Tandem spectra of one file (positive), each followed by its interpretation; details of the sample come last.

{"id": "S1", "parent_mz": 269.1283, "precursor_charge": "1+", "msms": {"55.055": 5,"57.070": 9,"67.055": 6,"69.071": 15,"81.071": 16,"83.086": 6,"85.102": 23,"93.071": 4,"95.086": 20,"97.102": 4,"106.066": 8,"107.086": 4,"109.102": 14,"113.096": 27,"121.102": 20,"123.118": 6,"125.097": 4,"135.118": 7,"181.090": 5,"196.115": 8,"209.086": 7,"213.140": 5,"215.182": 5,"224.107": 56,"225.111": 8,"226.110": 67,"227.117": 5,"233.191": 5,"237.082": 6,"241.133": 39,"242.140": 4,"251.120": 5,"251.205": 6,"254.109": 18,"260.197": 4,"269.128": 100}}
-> C16H17N2O2+; most likely C16H16N2O2 as [M+H]+. No structure assigned. Observed at 4.5 min.
Fragment ions: m/z 55.055 C4H7+ | m/z 57.070 C4H9+ | m/z 67.055 C5H7+ | m/z 69.071 C5H9+ | m/z 81.071 C6H9+ | m/z 83.086 C6H11+ | m/z 93.071 C7H9+ | m/z 95.086 C7H11+ | m/z 106.066 C7H8N+ | m/z 107.086 C8H11+ | m/z 109.102 C8H13+ | m/z 121.102 C9H13+ | m/z 125.097 C8H13O+ | m/z 213.140 C14H17N2+ (C2O2 lost) | m/z 224.107 C15H14NO+ (CH3NO lost) | m/z 226.110 C14H14N2O+• | m/z 227.117 C14H15N2O+ (C2H2O lost) | m/z 241.133 C15H17N2O+ (CO lost) | m/z 251.120 C16H15N2O+ (H2O lost) | m/z 269.128 C16H17N2O2+ (precursor)

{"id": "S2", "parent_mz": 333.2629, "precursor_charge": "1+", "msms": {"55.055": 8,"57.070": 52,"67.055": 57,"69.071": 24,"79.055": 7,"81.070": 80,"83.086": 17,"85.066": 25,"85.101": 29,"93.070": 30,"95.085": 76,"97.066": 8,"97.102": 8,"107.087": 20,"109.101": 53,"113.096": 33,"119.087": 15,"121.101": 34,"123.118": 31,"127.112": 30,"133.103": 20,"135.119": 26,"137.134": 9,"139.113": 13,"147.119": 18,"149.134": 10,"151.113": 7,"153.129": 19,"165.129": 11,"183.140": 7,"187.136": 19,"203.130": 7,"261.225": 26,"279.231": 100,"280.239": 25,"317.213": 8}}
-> C18H37O5+; most likely C18H36O5 as [M+H]+. No structure assigned. Observed at 4.5 min.
Fragment ions: m/z 55.055 C4H7+ | m/z 57.070 C4H9+ | m/z 67.055 C5H7+ | m/z 69.071 C5H9+ | m/z 79.055 C6H7+ | m/z 81.070 C6H9+ | m/z 83.086 C6H11+ | m/z 85.066 C5H9O+ | m/z 85.101 C6H13+ | m/z 93.070 C7H9+ | m/z 95.085 C7H11+ | m/z 97.066 C6H9O+ | m/z 97.102 C7H13+ | m/z 107.087 C8H11+ | m/z 109.101 C8H13+ | m/z 113.096 C7H13O+ | m/z 119.087 C9H11+ | m/z 121.101 C9H13+ | m/z 127.112 C8H15O+ | m/z 139.113 C9H15O+ | m/z 279.231 C18H31O2+ (3 H2O lost)
Candidates for C18H36O5 [M+H]+, with the chance of each: CCCCCC(O)C(O)CC(O)CCCCCCCCC(=O)O (in silico) (5%) | 9,10,13-trihydroxystearic acid, CCCCCC(O)CCC(O)C(O)CCCCCCCC(=O)O (4%) | 9,12,13-trihydroxyoctadecanoic acid, CCCCCC(O)C(O)CCC(O)CCCCCCCC(=O)O (in silico) (3%) | something else (88%)

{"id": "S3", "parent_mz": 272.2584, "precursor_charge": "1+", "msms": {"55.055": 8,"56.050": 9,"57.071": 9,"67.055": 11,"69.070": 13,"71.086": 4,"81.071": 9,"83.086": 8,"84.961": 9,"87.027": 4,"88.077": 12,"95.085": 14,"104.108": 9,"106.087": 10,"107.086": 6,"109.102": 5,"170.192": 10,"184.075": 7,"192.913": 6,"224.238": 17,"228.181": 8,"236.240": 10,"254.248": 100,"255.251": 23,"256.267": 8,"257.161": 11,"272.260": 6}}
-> Composition C16H34NO2+; not identified further. Observed at 4.6 min.
Fragment ions: m/z 55.055 C4H7+ | m/z 56.050 C3H6N+ | m/z 57.071 C4H9+ | m/z 67.055 C5H7+ | m/z 69.070 C5H9+ | m/z 71.086 C5H11+ | m/z 81.071 C6H9+ | m/z 83.086 C6H11+ | m/z 88.077 C4H10NO+ | m/z 95.085 C7H11+ | m/z 104.108 C5H14NO+ | m/z 106.087 C4H12NO2+ | m/z 107.086 C8H11+ | m/z 109.102 C8H13+ | m/z 224.238 C15H30N+ (CH4O2 lost) | m/z 254.248 C16H32NO+ (H2O lost) | m/z 272.260 C16H34NO2+ (precursor)

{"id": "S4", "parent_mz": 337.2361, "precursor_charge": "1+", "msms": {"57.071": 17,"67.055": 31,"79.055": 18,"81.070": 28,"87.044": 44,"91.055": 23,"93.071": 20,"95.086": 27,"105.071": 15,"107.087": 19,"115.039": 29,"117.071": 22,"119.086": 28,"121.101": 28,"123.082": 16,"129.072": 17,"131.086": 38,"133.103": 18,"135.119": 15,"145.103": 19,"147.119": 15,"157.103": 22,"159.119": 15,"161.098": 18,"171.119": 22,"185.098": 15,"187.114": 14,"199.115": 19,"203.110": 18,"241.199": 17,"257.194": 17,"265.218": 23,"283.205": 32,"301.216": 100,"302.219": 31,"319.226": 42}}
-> Composition C20H33O4+; not identified further. Observed at 3.9 min.
Fragment ions: m/z 57.071 C4H9+ | m/z 67.055 C5H7+ | m/z 79.055 C6H7+ | m/z 81.070 C6H9+ | m/z 87.044 C4H7O2+ | m/z 91.055 C7H7+ | m/z 93.071 C7H9+ | m/z 95.086 C7H11+ | m/z 105.071 C8H9+ | m/z 107.087 C8H11+ | m/z 115.039 C5H7O3+ | m/z 119.086 C9H11+ | m/z 121.101 C9H13+ | m/z 131.086 C10H11+ | m/z 265.218 C17H29O2+ (C3H4O2 lost) | m/z 283.205 C20H27O+ (3 H2O lost) | m/z 301.216 C20H29O2+ (2 H2O lost) | m/z 319.226 C20H31O3+ (H2O lost)
Candidates, with the chance of each: dinoprost, CCCCCC(O)C=CC1C(O)CC(O)C1CC=CCCCC(=O)O as [M+H-H2O]+ (30%) | PGB1, CCCCCC(O)C=CC1=C(CCCCCCC(=O)O)C(=O)CC1 as [M+H]+ (26%) | Prostaglandin F2-alpha 1,11-lactone, CCCCCC(O)C=CC1C2CC(O)C1CC=CCCCC(=O)O2 as [M+H]+ (4%) | something else (40%)

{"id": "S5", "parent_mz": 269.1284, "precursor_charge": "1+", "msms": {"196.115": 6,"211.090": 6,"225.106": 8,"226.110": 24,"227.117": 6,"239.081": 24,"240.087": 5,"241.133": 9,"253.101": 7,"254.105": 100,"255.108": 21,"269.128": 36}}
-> C16H17N2O2+; most likely C16H16N2O2 as [M+H]+. No structure assigned. Observed at 4.2 min.
Fragment ions: m/z 226.110 C14H14N2O+• | m/z 227.117 C14H15N2O+ (C2H2O lost) | m/z 239.081 C14H11N2O2+ (C2H6 lost) | m/z 241.133 C15H17N2O+ (CO lost) | m/z 254.105 C15H14N2O2+• | m/z 269.128 C16H17N2O2+ (precursor)
Candidates for C16H16N2O2 [M+H]+, with the chance of each: C=C1C=C(C)c2cc3c(C)cc(O)nc3c(O)c2N1C (16%) | CC1=CC(C)N2C(=O)C3=C4C(C)=CC(C)N4C(=O)C3=C12 (8%) | CC1=C(C)CC2=C(C1)C(=O)c1nc(C)c(C)nc1C2=O (8%) | CC1(C)C(=O)Nc2cc3c4c([nH]c3cc21)C(=O)CCC4 (in silico) (3%) | something else (65%)

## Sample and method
Sample origin: Mus musculus
MS platform: Q-Exactive
Preparation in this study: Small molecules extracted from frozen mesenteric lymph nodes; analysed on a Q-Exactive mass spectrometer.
Time: 6 weeks
Medium: high-fat diet
Material: mesenteric lymph node
Genotype: LDLR knockout
Treatment: IHH exposure in chamber
Latitude and longitude as deposited: 32.84 N, 117.26 W
Study: Mouse Mesenteric Lymph Node Metabolites
